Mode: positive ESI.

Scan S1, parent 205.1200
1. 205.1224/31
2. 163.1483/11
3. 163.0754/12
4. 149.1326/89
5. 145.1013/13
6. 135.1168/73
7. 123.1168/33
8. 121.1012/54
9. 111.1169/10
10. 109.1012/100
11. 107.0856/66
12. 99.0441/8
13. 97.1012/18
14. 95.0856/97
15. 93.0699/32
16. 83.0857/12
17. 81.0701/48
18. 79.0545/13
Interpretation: Composition C13H17O2+; not identified further. Eluted at 553 s.
Assigned peaks: 205.1224 = precursor; 163.0754 = C10H11O2+; 149.1326 = C11H17+; 135.1168 = C10H15+; 123.1168 = C9H15+; 109.1012 = C8H13+; 107.0856 = C8H11+; 99.0441 = C5H7O2+; 97.1012 = C7H13+; 95.0856 = C7H11+; 93.0699 = C7H9+; 83.0857 = C6H11+; 81.0701 = C6H9+; 79.0545 = C6H7+

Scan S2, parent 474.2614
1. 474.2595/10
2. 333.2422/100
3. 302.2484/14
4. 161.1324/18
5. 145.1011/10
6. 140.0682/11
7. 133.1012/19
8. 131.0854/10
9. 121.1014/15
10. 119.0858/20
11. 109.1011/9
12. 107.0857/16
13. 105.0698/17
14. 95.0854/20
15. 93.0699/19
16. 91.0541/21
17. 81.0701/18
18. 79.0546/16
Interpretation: lysophosphatidylethanolamine; LPE 18:4; C23H40NO7P; [M+H]+. Double-bond position and branching are not determined. Eluted at 569 s.
Assigned peaks: 474.2595 = precursor; 333.2422 = C21H33O3+; 302.2484 = C20H32NO+; 161.1324 = C12H17+; 131.0854 = C10H11+; 119.0858 = C9H11+; 109.1011 = C8H13+; 107.0857 = C8H11+; 105.0698 = C8H9+; 95.0854 = C7H11+; 93.0699 = C7H9+; 91.0541 = C7H7+; 81.0701 = C6H9+; 79.0546 = C6H7+

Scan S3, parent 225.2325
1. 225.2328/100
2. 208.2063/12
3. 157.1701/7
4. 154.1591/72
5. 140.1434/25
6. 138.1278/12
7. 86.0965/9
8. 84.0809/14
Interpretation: C14H29N2+; most likely C14H28N2 as [M+H]+. No structure assigned. Eluted at 533 s.
Assigned peaks: 225.2328 = precursor; 208.2063 = C14H26N+; 157.1701 = C9H21N2+; 154.1591 = C10H20N+; 140.1434 = C9H18N+; 138.1278 = C9H16N+; 86.0965 = C5H12N+; 84.0809 = C5H10N+

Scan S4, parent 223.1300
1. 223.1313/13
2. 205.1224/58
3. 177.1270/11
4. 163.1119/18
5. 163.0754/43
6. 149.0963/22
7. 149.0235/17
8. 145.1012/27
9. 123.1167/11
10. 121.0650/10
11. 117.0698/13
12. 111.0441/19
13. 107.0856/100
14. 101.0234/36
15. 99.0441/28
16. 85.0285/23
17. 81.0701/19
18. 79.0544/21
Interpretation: Composition C13H19O3+; not identified further. Eluted at 554 s.
Assigned peaks: 223.1313 = precursor; 205.1224 = C13H17O2+; 177.1270 = C12H17O+; 163.1119 = C11H15O+; 163.0754 = C10H11O2+; 149.0963 = C10H13O+; 123.1167 = C9H15+; 121.0650 = C8H9O+; 117.0698 = C9H9+; 111.0441 = C6H7O2+; 107.0856 = C8H11+; 101.0234 = C4H5O3+; 99.0441 = C5H7O2+; 85.0285 = C4H5O2+; 81.0701 = C6H9+; 79.0544 = C6H7+

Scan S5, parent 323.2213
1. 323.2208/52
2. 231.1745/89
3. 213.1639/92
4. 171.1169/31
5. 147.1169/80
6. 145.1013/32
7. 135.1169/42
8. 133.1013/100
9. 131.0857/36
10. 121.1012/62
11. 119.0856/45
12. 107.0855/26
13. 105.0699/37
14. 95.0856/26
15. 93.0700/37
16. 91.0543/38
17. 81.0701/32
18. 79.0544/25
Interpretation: Composition C19H31O4+; not identified further. Eluted at 553 s.
Assigned peaks: 323.2208 = precursor; 231.1745 = C16H23O+; 213.1639 = C16H21+; 171.1169 = C13H15+; 147.1169 = C11H15+; 135.1169 = C10H15+; 131.0857 = C10H11+; 119.0856 = C9H11+; 107.0855 = C8H11+; 105.0699 = C8H9+; 95.0856 = C7H11+; 93.0700 = C7H9+; 91.0543 = C7H7+; 81.0701 = C6H9+; 79.0544 = C6H7+

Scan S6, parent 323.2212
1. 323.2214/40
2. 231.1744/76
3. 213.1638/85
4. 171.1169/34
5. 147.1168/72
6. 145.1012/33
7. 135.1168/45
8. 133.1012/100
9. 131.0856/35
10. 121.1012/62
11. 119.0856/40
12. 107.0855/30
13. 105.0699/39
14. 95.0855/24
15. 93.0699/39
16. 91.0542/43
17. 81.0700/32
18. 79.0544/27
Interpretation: Composition C19H31O4+; not identified further. Eluted at 548 s.
Assigned peaks: 323.2214 = precursor; 231.1744 = C16H23O+; 213.1638 = C16H21+; 171.1169 = C13H15+; 147.1168 = C11H15+; 135.1168 = C10H15+; 131.0856 = C10H11+; 119.0856 = C9H11+; 107.0855 = C8H11+; 105.0699 = C8H9+; 95.0855 = C7H11+; 93.0699 = C7H9+; 91.0542 = C7H7+; 81.0700 = C6H9+; 79.0544 = C6H7+

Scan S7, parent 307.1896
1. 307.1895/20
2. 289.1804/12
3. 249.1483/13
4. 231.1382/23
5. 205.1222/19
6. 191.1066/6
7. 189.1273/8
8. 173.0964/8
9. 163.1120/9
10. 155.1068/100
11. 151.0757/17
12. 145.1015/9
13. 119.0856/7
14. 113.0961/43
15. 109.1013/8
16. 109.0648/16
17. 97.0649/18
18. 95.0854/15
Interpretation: Composition C18H27O4+; not identified further. Eluted at 553 s.
Assigned peaks: 307.1895 = precursor; 289.1804 = C18H25O3+; 249.1483 = C15H21O3+; 231.1382 = C15H19O2+; 205.1222 = C13H17O2+; 191.1066 = C12H15O2+; 189.1273 = C13H17O+; 173.0964 = C12H13O+; 163.1120 = C11H15O+; 155.1068 = C9H15O2+; 151.0757 = C9H11O2+; 119.0856 = C9H11+; 113.0961 = C7H13O+; 109.1013 = C8H13+; 109.0648 = C7H9O+; 97.0649 = C6H9O+; 95.0854 = C7H11+

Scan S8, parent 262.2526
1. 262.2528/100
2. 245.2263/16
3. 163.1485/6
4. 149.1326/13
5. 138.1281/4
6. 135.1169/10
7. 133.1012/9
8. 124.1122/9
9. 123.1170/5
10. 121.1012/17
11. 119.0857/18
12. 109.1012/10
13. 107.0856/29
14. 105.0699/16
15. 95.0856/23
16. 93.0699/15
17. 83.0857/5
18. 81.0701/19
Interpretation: Composition C18H32N+; not identified further. Eluted at 569 s.
Assigned peaks: 262.2528 = precursor; 245.2263 = C18H29+; 163.1485 = C12H19+; 149.1326 = C11H17+; 138.1281 = C9H16N+; 135.1169 = C10H15+; 124.1122 = C8H14N+; 123.1170 = C9H15+; 119.0857 = C9H11+; 109.1012 = C8H13+; 107.0856 = C8H11+; 105.0699 = C8H9+; 95.0856 = C7H11+; 93.0699 = C7H9+; 83.0857 = C6H11+; 81.0701 = C6H9+

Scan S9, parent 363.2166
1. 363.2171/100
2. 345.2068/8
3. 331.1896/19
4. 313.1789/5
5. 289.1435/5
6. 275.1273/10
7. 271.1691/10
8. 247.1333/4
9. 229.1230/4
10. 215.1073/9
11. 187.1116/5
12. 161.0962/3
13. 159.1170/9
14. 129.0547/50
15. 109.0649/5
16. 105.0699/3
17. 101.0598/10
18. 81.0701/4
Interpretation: Composition C21H31O5+; not identified further. Eluted at 547 s.
Assigned peaks: 363.2171 = precursor; 345.2068 = C21H29O4+; 331.1896 = C20H27O4+; 313.1789 = C20H25O3+; 289.1435 = C17H21O4+; 275.1273 = C16H19O4+; 271.1691 = C18H23O2+; 247.1333 = C15H19O3+; 229.1230 = C15H17O2+; 215.1073 = C14H15O2+; 187.1116 = C13H15O+; 161.0962 = C11H13O+; 159.1170 = C12H15+; 129.0547 = C6H9O3+; 109.0649 = C7H9O+; 105.0699 = C8H9+; 101.0598 = C5H9O2+; 81.0701 = C6H9+

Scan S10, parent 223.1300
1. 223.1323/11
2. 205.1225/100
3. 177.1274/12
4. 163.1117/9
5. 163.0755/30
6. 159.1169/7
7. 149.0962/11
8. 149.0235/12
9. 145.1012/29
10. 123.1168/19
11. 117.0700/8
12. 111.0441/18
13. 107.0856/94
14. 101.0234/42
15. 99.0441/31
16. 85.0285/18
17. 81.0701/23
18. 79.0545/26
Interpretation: Composition C13H19O3+; not identified further. Eluted at 532 s.
Assigned peaks: 223.1323 = precursor; 205.1225 = C13H17O2+; 177.1274 = C12H17O+; 163.1117 = C11H15O+; 163.0755 = C10H11O2+; 159.1169 = C12H15+; 149.0962 = C10H13O+; 123.1168 = C9H15+; 117.0700 = C9H9+; 111.0441 = C6H7O2+; 107.0856 = C8H11+; 101.0234 = C4H5O3+; 99.0441 = C5H7O2+; 85.0285 = C4H5O2+; 81.0701 = C6H9+; 79.0545 = C6H7+

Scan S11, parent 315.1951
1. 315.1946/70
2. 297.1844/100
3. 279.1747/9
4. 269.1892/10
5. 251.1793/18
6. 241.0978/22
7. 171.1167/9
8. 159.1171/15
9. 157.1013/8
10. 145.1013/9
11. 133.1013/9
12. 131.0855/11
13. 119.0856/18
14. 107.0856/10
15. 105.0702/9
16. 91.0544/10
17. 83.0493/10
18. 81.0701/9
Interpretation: Level 3: related to the [M+H]+ ion of 3,8,12,16-tetramethyl-7,18-dioxatricyclo[13.3.0.06,8]octadeca-2,11,15-trien-17-one, CC1=CCCC2(C)OC2CCC(C)=CC2OC(=O)C(C)=C2CC1, with -H2 (-2.0157 Da). Ion C20H27O3+, neutral C20H26O3. The scaffold is a hypothesis. Eluted at 546 s.
Assigned peaks: 315.1946 = precursor; 297.1844 = C20H25O2+; 279.1747 = C20H23O+; 269.1892 = C19H25O+; 251.1793 = C19H23+; 171.1167 = C13H15+; 159.1171 = C12H15+; 131.0855 = C10H11+; 119.0856 = C9H11+; 107.0856 = C8H11+; 105.0702 = C8H9+; 91.0544 = C7H7+; 83.0493 = C5H7O+; 81.0701 = C6H9+

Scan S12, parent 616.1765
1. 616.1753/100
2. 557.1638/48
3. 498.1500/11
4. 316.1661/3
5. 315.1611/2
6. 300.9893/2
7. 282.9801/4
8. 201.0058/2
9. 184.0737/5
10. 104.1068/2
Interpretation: Not annotated. Eluted at 565 s.

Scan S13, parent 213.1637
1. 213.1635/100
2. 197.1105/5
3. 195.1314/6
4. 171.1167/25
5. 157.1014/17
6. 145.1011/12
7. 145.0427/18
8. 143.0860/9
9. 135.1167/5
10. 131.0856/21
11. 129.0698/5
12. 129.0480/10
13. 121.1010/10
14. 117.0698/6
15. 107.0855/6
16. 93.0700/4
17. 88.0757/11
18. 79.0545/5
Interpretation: Composition C16H21+; not identified further. Eluted at 561 s.
Assigned peaks: 213.1635 = precursor; 171.1167 = C13H15+; 143.0860 = C11H11+; 135.1167 = C10H15+; 131.0856 = C10H11+; 129.0698 = C10H9+; 117.0698 = C9H9+; 107.0855 = C8H11+; 93.0700 = C7H9+; 79.0545 = C6H7+

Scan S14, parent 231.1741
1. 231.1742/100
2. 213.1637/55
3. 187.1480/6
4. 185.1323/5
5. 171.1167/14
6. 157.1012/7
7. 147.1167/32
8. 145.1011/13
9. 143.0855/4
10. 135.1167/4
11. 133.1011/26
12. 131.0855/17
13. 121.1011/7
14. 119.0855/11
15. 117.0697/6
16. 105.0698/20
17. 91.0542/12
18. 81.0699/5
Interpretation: Composition C16H23O+; not identified further. Eluted at 558 s.
Assigned peaks: 231.1742 = precursor; 213.1637 = C16H21+; 187.1480 = C14H19+; 185.1323 = C14H17+; 171.1167 = C13H15+; 147.1167 = C11H15+; 143.0855 = C11H11+; 135.1167 = C10H15+; 131.0855 = C10H11+; 119.0855 = C9H11+; 117.0697 = C9H9+; 105.0698 = C8H9+; 91.0542 = C7H7+; 81.0699 = C6H9+

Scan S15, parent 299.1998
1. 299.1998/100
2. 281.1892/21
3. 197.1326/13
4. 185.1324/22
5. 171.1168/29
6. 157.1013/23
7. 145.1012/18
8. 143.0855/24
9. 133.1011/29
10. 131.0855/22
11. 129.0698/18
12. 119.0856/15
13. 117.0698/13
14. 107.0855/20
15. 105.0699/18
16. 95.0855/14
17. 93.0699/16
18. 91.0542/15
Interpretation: Composition C20H27O2+; not identified further. Eluted at 563 s.
Assigned peaks: 299.1998 = precursor; 281.1892 = C20H25O+; 197.1326 = C15H17+; 185.1324 = C14H17+; 171.1168 = C13H15+; 143.0855 = C11H11+; 131.0855 = C10H11+; 129.0698 = C10H9+; 119.0856 = C9H11+; 117.0698 = C9H9+; 107.0855 = C8H11+; 105.0699 = C8H9+; 95.0855 = C7H11+; 93.0699 = C7H9+; 91.0542 = C7H7+

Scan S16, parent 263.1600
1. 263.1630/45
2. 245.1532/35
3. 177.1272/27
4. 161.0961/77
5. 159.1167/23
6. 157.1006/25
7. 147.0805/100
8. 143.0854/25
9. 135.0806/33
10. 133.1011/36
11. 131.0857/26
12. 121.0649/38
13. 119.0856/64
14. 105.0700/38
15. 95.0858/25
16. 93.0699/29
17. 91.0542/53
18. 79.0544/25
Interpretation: Formula only (level 4): C11H22N2O5, [M+H]+. Eluted at 560 s.
Assigned peaks: 263.1630 = precursor; 147.0805 = C10H11O+; 135.0806 = C9H11O+; 131.0857 = C10H11+; 121.0649 = C8H9O+; 119.0856 = C9H11+; 105.0700 = C8H9+; 95.0858 = C7H11+; 93.0699 = C7H9+; 91.0542 = C7H7+; 79.0544 = C6H7+

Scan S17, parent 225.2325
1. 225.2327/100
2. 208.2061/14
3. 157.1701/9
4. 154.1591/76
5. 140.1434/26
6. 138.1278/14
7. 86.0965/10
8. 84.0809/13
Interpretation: C14H29N2+; most likely C14H28N2 as [M+H]+. No structure assigned. Eluted at 538 s.
Assigned peaks: 225.2327 = precursor; 208.2061 = C14H26N+; 157.1701 = C9H21N2+; 154.1591 = C10H20N+; 140.1434 = C9H18N+; 138.1278 = C9H16N+; 86.0965 = C5H12N+; 84.0809 = C5H10N+

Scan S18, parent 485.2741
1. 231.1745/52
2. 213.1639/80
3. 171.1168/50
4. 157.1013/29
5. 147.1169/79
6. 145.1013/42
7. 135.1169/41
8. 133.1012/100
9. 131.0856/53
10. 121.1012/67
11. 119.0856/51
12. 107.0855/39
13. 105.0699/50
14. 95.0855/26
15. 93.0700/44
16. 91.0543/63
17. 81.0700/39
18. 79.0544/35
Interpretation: Composition C25H41O9+; not identified further. Eluted at 550 s.
Assigned peaks: 231.1745 = C16H23O+; 213.1639 = C16H21+; 171.1168 = C13H15+; 147.1169 = C11H15+; 135.1169 = C10H15+; 131.0856 = C10H11+; 119.0856 = C9H11+; 107.0855 = C8H11+; 105.0699 = C8H9+; 95.0855 = C7H11+; 93.0700 = C7H9+; 91.0543 = C7H7+; 81.0700 = C6H9+; 79.0544 = C6H7+

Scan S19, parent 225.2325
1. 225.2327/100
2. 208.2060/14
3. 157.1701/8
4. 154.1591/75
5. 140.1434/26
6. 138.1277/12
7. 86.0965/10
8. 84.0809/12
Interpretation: C14H29N2+; most likely C14H28N2 as [M+H]+. No structure assigned. Eluted at 556 s.
Assigned peaks: 225.2327 = precursor; 208.2060 = C14H26N+; 157.1701 = C9H21N2+; 154.1591 = C10H20N+; 140.1434 = C9H18N+; 138.1277 = C9H16N+; 86.0965 = C5H12N+; 84.0809 = C5H10N+

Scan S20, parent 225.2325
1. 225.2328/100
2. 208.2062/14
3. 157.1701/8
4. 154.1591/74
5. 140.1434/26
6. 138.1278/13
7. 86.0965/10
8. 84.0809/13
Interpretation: C14H29N2+; most likely C14H28N2 as [M+H]+. No structure assigned. Eluted at 551 s.
Assigned peaks: 225.2328 = precursor; 208.2062 = C14H26N+; 157.1701 = C9H21N2+; 154.1591 = C10H20N+; 140.1434 = C9H18N+; 138.1278 = C9H16N+; 86.0965 = C5H12N+; 84.0809 = C5H10N+

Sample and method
Source given for the study: environmental samples
Instrument: Q Exactive
Run details: material: seawater dissolved organic matter; method: C18 reverse phase, positive ESI, Q Exactive; latitude and longitude as deposited: 34.85 N, 121.58 W; extract: PPL solid-phase extraction, methanol elution
Study: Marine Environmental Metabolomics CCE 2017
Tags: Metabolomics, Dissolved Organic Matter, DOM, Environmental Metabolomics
